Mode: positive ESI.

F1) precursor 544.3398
m/z=104.107; height=21; ann=C5H14NO+ | m/z=184.073; height=100; ann=C5H15NO4P+ | m/z=211.790; height=3 | m/z=211.803; height=1 | m/z=526.329; height=7; ann=C28H49NO6P+ | m/z=544.339; height=30; ann=C28H51NO7P+ precursor
Interpretation: lysophosphatidylcholine; LPC 20:4; C28H50NO7P; [M+H]+. Elutes at 160 s.

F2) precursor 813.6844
m/z=184.073; height=60; ann=C5H15NO4P+ | m/z=211.921; height=100 | m/z=211.935; height=26 | m/z=211.945; height=28 | m/z=211.955; height=31 | m/z=211.964; height=29 | m/z=211.973; height=17 | m/z=211.982; height=6 | m/z=222.015; height=8 | m/z=268.901; height=5
Interpretation: [M+H]+ of SM 42:2;O2, C47H93N2O6P (rule-based lipid annotation). Only the total of carbons and double bonds is known. Elutes at 476 s.

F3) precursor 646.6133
m/z=264.268; height=84; ann=C18H34N+ | m/z=265.272; height=95 | m/z=266.275; height=35 | m/z=447.439; height=16 | m/z=448.442; height=35 | m/z=464.446; height=26; ann=C30H58NO2+ | m/z=465.449; height=48 | m/z=466.453; height=100 | m/z=505.388; height=53 | m/z=628.505; height=94
Interpretation: Lipid: Cer 18:1;O2/24:2 (C42H79NO3, [M+H]+). Elutes at 476 s.

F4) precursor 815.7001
m/z=63.061; height=4 | m/z=67.928; height=4 | m/z=73.978; height=5 | m/z=135.136; height=4 | m/z=159.837; height=5 | m/z=184.073; height=100; ann=C5H15NO4P+ | m/z=185.076; height=15 | m/z=439.436; height=5 | m/z=712.660; height=11; ann=C47H86NO3+ | m/z=800.547; height=5
Interpretation: Fragments are those of a sphingomyelin. Mass fits SM 42:1;O2, C47H95N2O6P, as [M+H]+. Elutes at 523 s.

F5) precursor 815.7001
m/z=184.073; height=100; ann=C5H15NO4P+ | m/z=185.077; height=12 | m/z=211.903; height=5 | m/z=211.913; height=35 | m/z=211.927; height=45 | m/z=211.938; height=16 | m/z=211.947; height=12 | m/z=211.956; height=14 | m/z=211.964; height=11 | m/z=211.973; height=6
Interpretation: sphingomyelin; SM 42:1;O2; C47H95N2O6P; [M+H]+. Sum composition; the individual chains are not resolved. Elutes at 560 s.

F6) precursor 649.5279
m/z=83.086; height=2 | m/z=95.086; height=3 | m/z=184.073; height=82; ann=C5H15NO4P+ | m/z=185.077; height=8 | m/z=242.981; height=2 | m/z=303.305; height=7; ann=C22H39+ | m/z=312.326; height=100; ann=C20H42NO+ | m/z=321.315; height=13; ann=C22H41O+ | m/z=338.342; height=31; ann=C22H44NO+ | m/z=454.712; height=2
Interpretation: SM 30:0;O2, C35H73N2O6P, [M+H]+; sphingomyelin by its class-specific fragments. Sum composition; the individual chains are not resolved. Elutes at 561 s.

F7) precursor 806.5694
m/z=184.073; height=100; ann=C5H15NO4P+ | m/z=211.912; height=15 | m/z=211.926; height=54 | m/z=211.935; height=9 | m/z=211.953; height=8 | m/z=211.962; height=8 | m/z=211.970; height=4 | m/z=211.978; height=3 | m/z=547.472; height=20; ann=C35H63O4+ | m/z=548.333; height=4
Interpretation: Fragments are those of a phosphatidylcholine. Mass fits PC 38:6, C46H80NO8P, as [M+H]+. Elutes at 600 s.

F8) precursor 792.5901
m/z=72.081; height=18; ann=C4H10N+ | m/z=170.058; height=87; ann=C4H13NO4P+ | m/z=184.073; height=62; ann=C5H15NO4P+ | m/z=465.358; height=35 | m/z=481.351; height=6 | m/z=493.389; height=100 | m/z=509.383; height=19 | m/z=547.471; height=16; ann=C35H63O4+ | m/z=548.475; height=59 | m/z=623.486; height=15
Interpretation: ether phosphatidylcholine; PC O-38:6; C46H82NO7P; [M+H]+. Elutes at 627 s.

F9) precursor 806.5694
m/z=59.073; height=3 | m/z=184.073; height=100; ann=C5H15NO4P+ | m/z=222.089; height=4 | m/z=283.019; height=51 | m/z=284.022; height=9 | m/z=524.475; height=9 | m/z=535.327; height=6 | m/z=546.456; height=2 | m/z=563.357; height=2 | m/z=648.421; height=2
Interpretation: [M+H]+ of PC 38:6, C46H80NO8P (rule-based lipid annotation). Elutes at 649 s.

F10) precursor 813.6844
m/z=57.070; height=12; ann=C4H9+ | m/z=71.086; height=12; ann=C5H11+ | m/z=83.086; height=8; ann=C6H11+ | m/z=95.086; height=7; ann=C7H11+ | m/z=184.073; height=71; ann=C5H15NO4P+ | m/z=550.490; height=21 | m/z=551.494; height=99 | m/z=552.496; height=56 | m/z=553.500; height=100 | m/z=712.745; height=18
Interpretation: SM 42:2;O2, C47H93N2O6P, [M+H]+; sphingomyelin by its class-specific fragments. Elutes at 657 s.

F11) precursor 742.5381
m/z=170.058; height=5; ann=C4H13NO4P+ | m/z=184.073; height=100; ann=C5H15NO4P+ | m/z=211.910; height=21 | m/z=211.924; height=47 | m/z=211.934; height=12 | m/z=211.943; height=9 | m/z=211.952; height=10 | m/z=211.961; height=9 | m/z=211.969; height=5 | m/z=573.478; height=35
Interpretation: Composition C41H77NO8P+; not identified further. Likely class: Glycerophospholipids. Confidence 0.94. Elutes at 663 s.

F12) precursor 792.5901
m/z=146.045; height=4 | m/z=170.058; height=3 | m/z=184.073; height=100; ann=C5H15NO4P+ | m/z=465.357; height=1 | m/z=549.487; height=36; ann=C35H65O4+ | m/z=549.534; height=1 | m/z=550.492; height=1 | m/z=712.720; height=2
Interpretation: Lipid: PC O-38:6 (C46H82NO7P, [M+H]+). Elutes at 670 s.

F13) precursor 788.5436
m/z=72.081; height=22; ann=C4H10N+ | m/z=95.086; height=2 | m/z=184.073; height=16; ann=C5H15NO4P+ | m/z=203.180; height=8; ann=C15H23+ | m/z=269.226; height=5; ann=C20H29+ | m/z=361.273; height=43; ann=C23H37O3+ | m/z=547.472; height=16; ann=C35H63O4+ | m/z=575.502; height=3 | m/z=647.503; height=100; ann=C36H72O7P+ | m/z=712.887; height=3
Interpretation: Lipid PS 36:2 (C42H78NO10P, [M+H]+); chains and positions are not fixed. Confidence 0.94. Elutes at 707 s.

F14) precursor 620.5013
m/z=81.070; height=5; ann=C6H9+ | m/z=109.101; height=6; ann=C8H13+ | m/z=216.033; height=3 | m/z=256.263; height=5; ann=C16H34NO+ | m/z=266.284; height=6; ann=C18H36N+ | m/z=284.295; height=27; ann=C18H38NO+ | m/z=334.026; height=3 | m/z=414.427; height=3 | m/z=504.514; height=56 | m/z=522.524; height=100; ann=C34H68NO2+
Interpretation: Lipid CerP 34:0;O2 (C34H70NO6P, [M+H]+); chains and positions are not fixed. Confidence 0.93. Elutes at 709 s.

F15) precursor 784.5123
m/z=116.071; height=15; ann=C5H10NO2+ | m/z=184.073; height=100; ann=C5H15NO4P+ | m/z=185.077; height=19 | m/z=186.078; height=8 | m/z=207.998; height=3 | m/z=236.029; height=20 | m/z=683.460; height=3 | m/z=712.034; height=2 | m/z=712.106; height=1 | m/z=784.507; height=2; ann=C42H75NO10P+ precursor
Interpretation: Lipid PS 36:4 (C42H74NO10P, [M+H]+); chains and positions are not fixed. Confidence 0.94. Elutes at 736 s.

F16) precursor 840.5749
m/z=341.305; height=8; ann=C21H41O3+ | m/z=577.519; height=3 | m/z=578.522; height=16 | m/z=579.525; height=13 | m/z=580.528; height=25 | m/z=651.534; height=100
Interpretation: Lipid: PG 40:6 (C46H79O10P, [M+NH4]+). Elutes at 745 s.

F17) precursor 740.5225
m/z=184.073; height=23; ann=C5H15NO4P+ | m/z=211.904; height=39 | m/z=211.917; height=100 | m/z=211.927; height=21 | m/z=211.944; height=10 | m/z=211.952; height=9 | m/z=211.960; height=8 | m/z=211.969; height=7 | m/z=599.503; height=32; ann=C39H67O4+ | m/z=740.521; height=6; ann=C41H75NO8P+ precursor
Interpretation: Precursor ion composition C41H75NO8P+; no structure assigned. Elutes at 773 s.

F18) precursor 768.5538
m/z=72.081; height=12; ann=C4H10N+ | m/z=146.982; height=20 | m/z=170.058; height=26; ann=C4H13NO4P+ | m/z=184.073; height=48; ann=C5H15NO4P+ | m/z=192.003; height=65 | m/z=211.906; height=38 | m/z=313.274; height=26; ann=C19H37O3+ | m/z=599.503; height=100; ann=C39H67O4+ | m/z=754.535; height=11 | m/z=755.539; height=11
Interpretation: Composition C43H79NO8P+; not identified further. Likely class: Glycerophospholipids. Confidence 0.99. Elutes at 785 s.

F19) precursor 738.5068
m/z=120.966; height=10 | m/z=164.008; height=100; ann=C2H8NNaO4P+ | m/z=211.906; height=11 | m/z=441.238; height=2 | m/z=566.522; height=6 | m/z=575.503; height=16; ann=C37H67O4+ | m/z=597.485; height=51; ann=C37H66NaO4+ | m/z=615.496; height=2 | m/z=695.462; height=44; ann=C37H69NaO8P+ | m/z=738.504; height=70; ann=C39H74NNaO8P+ precursor
Interpretation: Ion C39H74NNaO8P+, likely [M+Na]+ of C39H74NO8P; structure open. Confidence 0.93. Elutes at 791 s.

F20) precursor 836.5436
m/z=59.074; height=3 | m/z=116.071; height=5; ann=C5H10NO2+ | m/z=164.008; height=4 | m/z=184.073; height=43 | m/z=207.998; height=4 | m/z=222.089; height=3 | m/z=578.520; height=6 | m/z=651.534; height=100 | m/z=678.468; height=3 | m/z=738.504; height=11
Interpretation: [M+H]+ of PS 40:6, C46H78NO10P (rule-based lipid annotation). Elutes at 800 s.

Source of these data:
Source: Saccharomyces cerevisiae
Acquired on: Q Exactive
This injection: material: yeast lipid extract spiked with target lipid standards; method: LC-MS PRM, Q Exactive HF, C18 reverse phase
Title: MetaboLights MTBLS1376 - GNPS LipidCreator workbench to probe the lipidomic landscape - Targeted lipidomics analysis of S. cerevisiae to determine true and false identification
